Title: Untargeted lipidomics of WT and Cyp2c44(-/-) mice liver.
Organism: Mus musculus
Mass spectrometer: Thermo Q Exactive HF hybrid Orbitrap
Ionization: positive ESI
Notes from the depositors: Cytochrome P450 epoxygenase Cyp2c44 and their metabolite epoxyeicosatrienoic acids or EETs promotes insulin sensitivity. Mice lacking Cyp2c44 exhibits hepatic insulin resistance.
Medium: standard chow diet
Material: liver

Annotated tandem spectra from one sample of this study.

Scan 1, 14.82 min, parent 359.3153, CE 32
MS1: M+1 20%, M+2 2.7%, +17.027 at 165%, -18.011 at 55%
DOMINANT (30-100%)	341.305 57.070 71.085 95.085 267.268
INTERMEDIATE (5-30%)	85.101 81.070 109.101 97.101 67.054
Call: The ion is C21H43O4+. Class: Glycerolipids. Confidence 1.00.
Annotated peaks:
- 57.070 = C4H9+
- 67.054 = C5H7+
- 71.085 = C5H11+
- 81.070 = C6H9+
- 85.101 = C6H13+
- 95.085 = C7H11+
- 97.101 = C7H13+
- 109.101 = C8H13+
- 267.268 = C18H35O+
- 341.305 = C21H41O3+

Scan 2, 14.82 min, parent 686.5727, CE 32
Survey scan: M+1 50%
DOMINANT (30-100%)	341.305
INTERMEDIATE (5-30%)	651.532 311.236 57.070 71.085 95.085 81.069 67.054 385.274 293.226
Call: [M+NH4]+ of DG 18:0_22:6, C43H72O5 (rule-based lipid annotation).
Annotated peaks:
- 57.070 = C4H9+
- 67.054 = C5H7+
- 71.085 = C5H11+
- 81.069 = C6H9+
- 95.085 = C7H11+
- 293.226 = C22H29+
- 311.236 = C22H31O+
- 341.305 = C21H41O3+
- 385.274 = C25H37O3+
- 651.532 = C43H71O4+

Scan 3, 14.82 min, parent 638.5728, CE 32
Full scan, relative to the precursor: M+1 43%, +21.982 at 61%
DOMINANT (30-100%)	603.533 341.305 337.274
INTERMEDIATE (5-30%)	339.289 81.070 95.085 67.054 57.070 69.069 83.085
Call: Level 3: DG 36:2 | C39H72O5 | [M+NH4]+.
Annotated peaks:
- 57.070 = C4H9+
- 67.054 = C5H7+
- 69.069 = C5H9+
- 81.070 = C6H9+
- 83.085 = C6H11+
- 95.085 = C7H11+
- 337.274 = C21H37O3+
- 339.289 = C21H39O3+
- 341.305 = C21H41O3+
- 603.533 = C39H71O4+

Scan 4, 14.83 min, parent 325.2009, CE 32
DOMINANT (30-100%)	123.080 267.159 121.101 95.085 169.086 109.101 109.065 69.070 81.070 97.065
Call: The ion is C18H29O5+. Confidence 0.99.
Annotated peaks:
- 69.070 = C5H9+
- 81.070 = C6H9+
- 95.085 = C7H11+
- 97.065 = C6H9O+
- 109.065 = C7H9O+
- 109.101 = C8H13+
- 169.086 = C9H13O3+
- 267.159 = C15H23O4+

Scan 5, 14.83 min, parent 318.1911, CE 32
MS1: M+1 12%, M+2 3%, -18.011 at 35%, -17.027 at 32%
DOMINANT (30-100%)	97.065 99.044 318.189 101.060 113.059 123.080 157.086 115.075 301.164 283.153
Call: The ion is C15H28NO6+. Confidence 0.97.
Annotated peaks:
- 97.065 = C6H9O+
- 99.044 = C5H7O2+
- 101.060 = C5H9O2+
- 113.059 = C6H9O2+
- 115.075 = C6H11O2+
- 157.086 = C8H13O3+
- 283.153 = C15H23O5+
- 301.164 = C15H25O6+
- 318.189 = C15H28NO6+ (precursor)

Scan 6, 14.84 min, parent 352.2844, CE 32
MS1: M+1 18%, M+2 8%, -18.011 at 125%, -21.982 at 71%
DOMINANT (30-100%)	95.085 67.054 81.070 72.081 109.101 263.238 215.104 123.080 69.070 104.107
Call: The ion is C21H38NO3+. Confidence 0.99.
Annotated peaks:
- 67.054 = C5H7+
- 69.070 = C5H9+
- 81.070 = C6H9+
- 95.085 = C7H11+
- 109.101 = C8H13+
- 263.238 = C18H31O+

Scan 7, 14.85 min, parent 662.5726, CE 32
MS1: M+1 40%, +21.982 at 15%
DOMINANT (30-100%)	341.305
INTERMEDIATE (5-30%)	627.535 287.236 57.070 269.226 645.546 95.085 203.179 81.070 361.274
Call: Level 3: DG 18:0_20:4 | C41H72O5 | [M+NH4]+.
Annotated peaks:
- 57.070 = C4H9+
- 81.070 = C6H9+
- 95.085 = C7H11+
- 203.179 = C15H23+
- 269.226 = C20H29+
- 287.236 = C20H31O+
- 341.305 = C21H41O3+
- 361.274 = C23H37O3+
- 627.535 = C41H71O4+
- 645.546 = C41H73O5+

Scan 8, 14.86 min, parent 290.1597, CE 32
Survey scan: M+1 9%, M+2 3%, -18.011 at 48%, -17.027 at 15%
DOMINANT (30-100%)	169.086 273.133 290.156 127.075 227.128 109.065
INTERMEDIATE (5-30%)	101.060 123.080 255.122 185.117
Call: The ion is C13H24NO6+. Confidence 0.98.
Annotated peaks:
- 101.060 = C5H9O2+
- 109.065 = C7H9O+
- 127.075 = C7H11O2+
- 169.086 = C9H13O3+
- 185.117 = C10H17O3+
- 227.128 = C12H19O4+
- 255.122 = C13H19O5+
- 273.133 = C13H21O6+
- 290.156 = C13H24NO6+ (precursor)

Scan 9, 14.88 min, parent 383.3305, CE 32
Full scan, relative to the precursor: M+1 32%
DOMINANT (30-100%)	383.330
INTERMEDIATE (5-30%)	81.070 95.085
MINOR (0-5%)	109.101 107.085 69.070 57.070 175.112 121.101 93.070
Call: The ion is C27H43O+. Class: Steroids and steroid derivatives. Confidence 1.00.
Annotated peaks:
- 57.070 = C4H9+
- 69.070 = C5H9+
- 81.070 = C6H9+
- 93.070 = C7H9+
- 95.085 = C7H11+
- 107.085 = C8H11+
- 109.101 = C8H13+
- 175.112 = C12H15O+
- 383.330 = C27H43O+ (precursor)

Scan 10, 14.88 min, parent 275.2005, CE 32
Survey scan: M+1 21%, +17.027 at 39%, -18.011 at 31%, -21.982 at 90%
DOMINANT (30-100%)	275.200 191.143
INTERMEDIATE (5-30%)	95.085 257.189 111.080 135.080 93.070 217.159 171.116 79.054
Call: The ion is C18H27O2+. Confidence 1.00.
Annotated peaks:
- 79.054 = C6H7+
- 93.070 = C7H9+
- 95.085 = C7H11+
- 111.080 = C7H11O+
- 135.080 = C9H11O+
- 171.116 = C13H15+
- 191.143 = C13H19O+
- 217.159 = C15H21O+
- 257.189 = C18H25O+
- 275.200 = C18H27O2+ (precursor)

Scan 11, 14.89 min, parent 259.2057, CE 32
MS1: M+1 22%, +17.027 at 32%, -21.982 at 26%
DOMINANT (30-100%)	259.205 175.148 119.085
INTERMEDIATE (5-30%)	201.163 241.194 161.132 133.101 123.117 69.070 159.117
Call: The ion is C18H27O+. Class: Prenol lipids. Confidence 1.00.
Annotated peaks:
- 69.070 = C5H9+
- 119.085 = C9H11+
- 133.101 = C10H13+
- 159.117 = C12H15+
- 161.132 = C12H17+
- 175.148 = C13H19+
- 201.163 = C15H21+
- 241.194 = C18H25+
- 259.205 = C18H27O+ (precursor)

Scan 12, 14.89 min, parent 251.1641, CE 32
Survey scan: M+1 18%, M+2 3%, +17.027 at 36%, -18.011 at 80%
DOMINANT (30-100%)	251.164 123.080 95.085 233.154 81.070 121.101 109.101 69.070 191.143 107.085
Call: The ion is C15H23O3+. Confidence 1.00.
Annotated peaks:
- 69.070 = C5H9+
- 81.070 = C6H9+
- 95.085 = C7H11+
- 107.085 = C8H11+
- 109.101 = C8H13+
- 191.143 = C13H19O+
- 233.154 = C15H21O2+
- 251.164 = C15H23O3+ (precursor)

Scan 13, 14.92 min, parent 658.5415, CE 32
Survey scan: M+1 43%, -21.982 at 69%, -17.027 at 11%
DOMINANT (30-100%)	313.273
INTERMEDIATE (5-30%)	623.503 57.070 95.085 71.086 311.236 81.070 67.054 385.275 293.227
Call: diacylglycerol; DG 16:0_22:6; C41H68O5; [M+NH4]+.
Annotated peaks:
- 57.070 = C4H9+
- 67.054 = C5H7+
- 71.086 = C5H11+
- 81.070 = C6H9+
- 95.085 = C7H11+
- 293.227 = C22H29+
- 311.236 = C22H31O+
- 313.273 = C19H37O3+
- 385.275 = C25H37O3+
- 623.503 = C41H67O4+

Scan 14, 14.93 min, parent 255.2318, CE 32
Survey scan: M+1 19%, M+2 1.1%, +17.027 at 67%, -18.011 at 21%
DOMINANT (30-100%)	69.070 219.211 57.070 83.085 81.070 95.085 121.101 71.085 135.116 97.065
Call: The ion is C16H31O2+. Class: Fatty Acyls. Confidence 1.00.
Annotated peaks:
- 57.070 = C4H9+
- 69.070 = C5H9+
- 71.085 = C5H11+
- 81.070 = C6H9+
- 83.085 = C6H11+
- 95.085 = C7H11+
- 97.065 = C6H9O+
- 135.116 = C10H15+
- 219.211 = C16H27+

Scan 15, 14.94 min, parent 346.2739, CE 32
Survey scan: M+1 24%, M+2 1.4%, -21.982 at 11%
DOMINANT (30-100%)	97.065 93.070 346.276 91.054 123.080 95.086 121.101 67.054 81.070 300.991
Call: The ion is C22H36NO2+. Confidence 0.98.
Annotated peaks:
- 67.054 = C5H7+
- 81.070 = C6H9+
- 91.054 = C7H7+
- 93.070 = C7H9+
- 95.086 = C7H11+
- 97.065 = C6H9O+
- 346.276 = C22H36NO2+ (precursor)

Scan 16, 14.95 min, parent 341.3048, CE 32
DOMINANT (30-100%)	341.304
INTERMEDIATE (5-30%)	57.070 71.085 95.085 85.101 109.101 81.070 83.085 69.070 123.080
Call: The ion is C21H41O3+. Class: Glycerolipids. May be an in-source fragment. Confidence 1.00.
Annotated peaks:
- 57.070 = C4H9+
- 69.070 = C5H9+
- 71.085 = C5H11+
- 81.070 = C6H9+
- 83.085 = C6H11+
- 85.101 = C6H13+
- 95.085 = C7H11+
- 109.101 = C8H13+
- 341.304 = C21H41O3+ (precursor)

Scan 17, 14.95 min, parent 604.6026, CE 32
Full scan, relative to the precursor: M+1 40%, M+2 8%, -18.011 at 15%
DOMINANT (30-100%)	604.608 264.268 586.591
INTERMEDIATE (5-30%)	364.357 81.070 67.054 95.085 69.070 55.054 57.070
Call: Lipid: Cer 18:1;O2/22:0 (C40H79NO3, [M+H-H2O]+).
Annotated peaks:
- 55.054 = C4H7+
- 57.070 = C4H9+
- 67.054 = C5H7+
- 69.070 = C5H9+
- 81.070 = C6H9+
- 95.085 = C7H11+
- 264.268 = C18H34N+
- 364.357 = C24H46NO+
- 586.591 = C40H76NO+
- 604.608 = C40H78NO2+ (precursor)

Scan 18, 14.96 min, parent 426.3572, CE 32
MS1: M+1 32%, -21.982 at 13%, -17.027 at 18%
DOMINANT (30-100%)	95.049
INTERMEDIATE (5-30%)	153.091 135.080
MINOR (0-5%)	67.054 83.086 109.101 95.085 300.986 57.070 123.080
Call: Ion C25H48NO4+, likely [M+NH4]+ of C25H44O4; structure open. Confidence 0.93.
Annotated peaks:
- 67.054 = C5H7+
- 83.086 = C6H11+
- 95.049 = C6H7O+
- 95.085 = C7H11+
- 109.101 = C8H13+
- 135.080 = C9H11O+
- 153.091 = C9H13O2+

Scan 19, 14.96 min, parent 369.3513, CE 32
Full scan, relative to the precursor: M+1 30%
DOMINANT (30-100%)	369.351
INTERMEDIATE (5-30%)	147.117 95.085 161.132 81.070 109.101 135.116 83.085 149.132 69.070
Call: The ion is C27H45+. Class: Steroids and steroid derivatives. Confidence 1.00.
Annotated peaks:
- 69.070 = C5H9+
- 81.070 = C6H9+
- 83.085 = C6H11+
- 95.085 = C7H11+
- 109.101 = C8H13+
- 135.116 = C10H15+
- 147.117 = C11H15+
- 149.132 = C11H17+
- 161.132 = C12H17+
- 369.351 = C27H45+ (precursor)

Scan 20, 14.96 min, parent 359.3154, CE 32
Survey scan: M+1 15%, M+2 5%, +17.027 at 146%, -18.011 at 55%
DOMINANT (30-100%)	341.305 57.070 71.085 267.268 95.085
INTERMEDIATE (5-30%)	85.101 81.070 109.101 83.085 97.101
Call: The ion is C21H43O4+. Class: Glycerolipids. Confidence 1.00.
Annotated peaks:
- 57.070 = C4H9+
- 71.085 = C5H11+
- 81.070 = C6H9+
- 83.085 = C6H11+
- 85.101 = C6H13+
- 95.085 = C7H11+
- 97.101 = C7H13+
- 109.101 = C8H13+
- 267.268 = C18H35O+
- 341.305 = C21H41O3+

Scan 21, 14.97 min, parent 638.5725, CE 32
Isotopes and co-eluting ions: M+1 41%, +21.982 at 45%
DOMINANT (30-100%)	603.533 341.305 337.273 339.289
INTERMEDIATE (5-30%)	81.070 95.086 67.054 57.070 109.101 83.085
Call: diacylglycerol; DG 36:2; C39H72O5; [M+NH4]+. Sum composition; the individual chains are not resolved.
Annotated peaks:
- 57.070 = C4H9+
- 67.054 = C5H7+
- 81.070 = C6H9+
- 83.085 = C6H11+
- 95.086 = C7H11+
- 109.101 = C8H13+
- 337.273 = C21H37O3+
- 339.289 = C21H39O3+
- 341.305 = C21H41O3+
- 603.533 = C39H71O4+

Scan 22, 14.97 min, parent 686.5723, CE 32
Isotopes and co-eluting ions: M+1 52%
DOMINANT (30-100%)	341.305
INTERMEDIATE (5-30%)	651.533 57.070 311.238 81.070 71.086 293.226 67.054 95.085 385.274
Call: [M+NH4]+ of DG 18:0_22:6, C43H72O5 (rule-based lipid annotation).
Annotated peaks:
- 57.070 = C4H9+
- 67.054 = C5H7+
- 71.086 = C5H11+
- 81.070 = C6H9+
- 95.085 = C7H11+
- 293.226 = C22H29+
- 311.238 = C22H31O+
- 341.305 = C21H41O3+
- 385.274 = C25H37O3+
- 651.533 = C43H71O4+

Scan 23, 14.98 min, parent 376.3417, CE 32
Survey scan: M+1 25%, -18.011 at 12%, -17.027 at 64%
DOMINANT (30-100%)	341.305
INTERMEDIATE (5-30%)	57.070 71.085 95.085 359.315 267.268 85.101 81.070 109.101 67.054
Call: The ion is C21H46NO4+. Class: Glycerolipids. Confidence 1.00.
Annotated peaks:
- 57.070 = C4H9+
- 67.054 = C5H7+
- 71.085 = C5H11+
- 81.070 = C6H9+
- 85.101 = C6H13+
- 95.085 = C7H11+
- 109.101 = C8H13+
- 267.268 = C18H35O+
- 341.305 = C21H41O3+
- 359.315 = C21H43O4+

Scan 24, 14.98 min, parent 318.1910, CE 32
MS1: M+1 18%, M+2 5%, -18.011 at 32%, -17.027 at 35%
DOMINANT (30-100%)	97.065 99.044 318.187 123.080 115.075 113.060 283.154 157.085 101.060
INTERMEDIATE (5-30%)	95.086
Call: The ion is C15H28NO6+. Confidence 0.96.
Annotated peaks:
- 95.086 = C7H11+
- 97.065 = C6H9O+
- 99.044 = C5H7O2+
- 101.060 = C5H9O2+
- 113.060 = C6H9O2+
- 115.075 = C6H11O2+
- 157.085 = C8H13O3+
- 283.154 = C15H23O5+
- 318.187 = C15H28NO6+ (precursor)

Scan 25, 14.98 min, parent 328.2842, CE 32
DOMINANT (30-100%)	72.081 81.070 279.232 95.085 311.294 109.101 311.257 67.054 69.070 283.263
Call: The ion is C19H38NO3+. Confidence 1.00.
Annotated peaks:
- 67.054 = C5H7+
- 69.070 = C5H9+
- 81.070 = C6H9+
- 95.085 = C7H11+
- 109.101 = C8H13+
- 279.232 = C18H31O2+
- 283.263 = C18H35O2+
- 311.257 = C19H35O3+

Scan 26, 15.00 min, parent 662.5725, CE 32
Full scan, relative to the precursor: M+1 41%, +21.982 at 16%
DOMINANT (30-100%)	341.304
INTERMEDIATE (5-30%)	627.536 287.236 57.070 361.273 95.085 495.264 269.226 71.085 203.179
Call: diacylglycerol; DG 18:0_20:4; C41H72O5; [M+NH4]+.
Annotated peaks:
- 57.070 = C4H9+
- 71.085 = C5H11+
- 95.085 = C7H11+
- 203.179 = C15H23+
- 269.226 = C20H29+
- 287.236 = C20H31O+
- 341.304 = C21H41O3+
- 361.273 = C23H37O3+
- 627.536 = C41H71O4+
